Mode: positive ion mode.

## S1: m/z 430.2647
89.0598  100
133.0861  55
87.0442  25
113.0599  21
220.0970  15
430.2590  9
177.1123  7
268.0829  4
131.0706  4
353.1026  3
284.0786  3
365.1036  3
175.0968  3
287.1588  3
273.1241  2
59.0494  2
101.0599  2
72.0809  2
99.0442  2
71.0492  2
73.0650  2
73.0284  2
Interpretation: C18H40NO10+; most likely C18H36O10 as [M+NH4]+. No structure assigned. RT = 12.8 min.
Chance of each structure for C18H36O10 [M+NH4]+: COC(=O)CCOCCOCCOCCOCCOCCOCCOCCO, p=0.10; O=C(O)CCCOCCOCCOCCOCCOCCOCCOCCO (in silico), p=0.06; CC(=O)C(O)COCCOCCOCCOCCOCCOCCOCCO (in silico), p=0.03; other, p=0.81

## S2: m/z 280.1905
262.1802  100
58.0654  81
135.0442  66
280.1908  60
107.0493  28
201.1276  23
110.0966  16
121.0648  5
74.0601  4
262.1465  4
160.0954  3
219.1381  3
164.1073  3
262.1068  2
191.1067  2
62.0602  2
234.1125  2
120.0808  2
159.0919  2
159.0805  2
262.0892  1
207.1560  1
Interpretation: Tramadol N-Oxide, C16H25NO3, [M+H]+, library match (level 2). SMILES c1(OC)cccc(C2(O)CCCCC2C[N+](C)(C)[O-])c1. RT = 12.8 min

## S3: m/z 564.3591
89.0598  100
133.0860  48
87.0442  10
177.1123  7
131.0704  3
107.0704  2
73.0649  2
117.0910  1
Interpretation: C24H50O13, [M+NH4]+: dodecaethylene glycol or an isomer (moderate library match). OCCOCCOCCOCCOCCOCCOCCOCCOCCOCCOCCOCCO. (Organic oxygen compounds / Organooxygen compounds). RT = 12.8 min

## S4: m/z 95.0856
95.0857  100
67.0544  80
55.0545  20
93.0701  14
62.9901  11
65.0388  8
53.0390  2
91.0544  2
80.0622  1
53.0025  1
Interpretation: Ion formula C7H11+; adduct and structure open. RT = 12.8 min

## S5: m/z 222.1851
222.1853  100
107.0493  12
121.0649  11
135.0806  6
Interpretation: Ion formula C14H24NO+; adduct and structure open. RT = 12.8 min

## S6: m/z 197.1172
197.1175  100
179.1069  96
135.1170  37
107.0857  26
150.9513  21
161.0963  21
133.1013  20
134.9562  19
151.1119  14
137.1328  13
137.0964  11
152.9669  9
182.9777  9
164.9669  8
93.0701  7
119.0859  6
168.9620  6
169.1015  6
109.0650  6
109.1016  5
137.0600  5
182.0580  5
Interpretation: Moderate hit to Loliolide, CC1(C)CC(O)CC2(C)OC(=O)C=C12; C11H16O3 as [M+H]+. The formula is firmer than the structure. RT = 12.9 min

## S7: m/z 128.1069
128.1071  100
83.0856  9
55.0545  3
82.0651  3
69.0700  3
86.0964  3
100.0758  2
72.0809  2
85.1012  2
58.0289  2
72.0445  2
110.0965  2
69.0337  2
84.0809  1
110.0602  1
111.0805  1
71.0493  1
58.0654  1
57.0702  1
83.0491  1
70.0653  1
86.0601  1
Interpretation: Ion formula C7H14NO+; adduct and structure open. RT = 12.9 min

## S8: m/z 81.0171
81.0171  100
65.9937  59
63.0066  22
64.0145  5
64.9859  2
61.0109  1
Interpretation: No annotation. RT = 13.0 min

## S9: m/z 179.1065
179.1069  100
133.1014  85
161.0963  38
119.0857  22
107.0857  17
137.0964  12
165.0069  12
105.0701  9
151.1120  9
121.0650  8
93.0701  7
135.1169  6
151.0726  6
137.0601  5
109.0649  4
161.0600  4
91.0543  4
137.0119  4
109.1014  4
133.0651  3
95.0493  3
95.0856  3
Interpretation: C11H15O2+; most likely C11H14O2 as [M+H]+. No structure assigned. RT = 13.0 min.
Chance of each structure: Loliolide, CC1(C)CC(O)CC2(C)OC(=O)C=C12 as [M+H-H2O]+, p=0.19; 4a,7-dimethyl-6,8a-dihydro-5H-chromen-2-one, CC1=CC2OC(=O)C=CC2(C)CC1 as [M+H]+, p=0.04; other, p=0.77

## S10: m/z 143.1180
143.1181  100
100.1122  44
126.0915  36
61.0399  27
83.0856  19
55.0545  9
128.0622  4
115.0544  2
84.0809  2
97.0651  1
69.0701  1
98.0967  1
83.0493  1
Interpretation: C7H15N2O+; most likely C7H14N2O as [M+H]+. No structure assigned. RT = 13.0 min

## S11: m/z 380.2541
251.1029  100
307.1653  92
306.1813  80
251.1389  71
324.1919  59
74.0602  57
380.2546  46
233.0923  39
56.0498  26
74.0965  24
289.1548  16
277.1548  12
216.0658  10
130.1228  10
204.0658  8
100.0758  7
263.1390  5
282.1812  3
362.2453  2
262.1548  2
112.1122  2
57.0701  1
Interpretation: Celiprolol, C20H33N3O4, [M+H]+, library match (level 2). SMILES CCN(CC)C(=O)Nc1ccc(OCC(O)CNC(C)(C)C)c(C(C)=O)c1 No standard was run, so an isomer is possible. RT = 13.0 min

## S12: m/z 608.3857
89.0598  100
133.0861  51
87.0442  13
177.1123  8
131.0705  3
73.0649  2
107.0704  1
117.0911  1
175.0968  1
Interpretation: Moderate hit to HO-PEG13-OH, OCCOCCOCCOCCOCCOCCOCCOCCOCCOCCOCCOCCOCCO; C26H54O14 as [M+NH4]+. The formula is firmer than the structure. RT = 13.0 min

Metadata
Acquired on: Q Exactive HF
Study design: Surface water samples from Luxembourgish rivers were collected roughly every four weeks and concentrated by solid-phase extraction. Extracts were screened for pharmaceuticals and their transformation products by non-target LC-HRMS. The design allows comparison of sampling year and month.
Method: LC-HRMS Q Exactive HF, positive mode
Extract: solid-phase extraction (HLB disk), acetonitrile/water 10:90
Setting: river, Luxembourg monitoring
Material: river surface water
Title: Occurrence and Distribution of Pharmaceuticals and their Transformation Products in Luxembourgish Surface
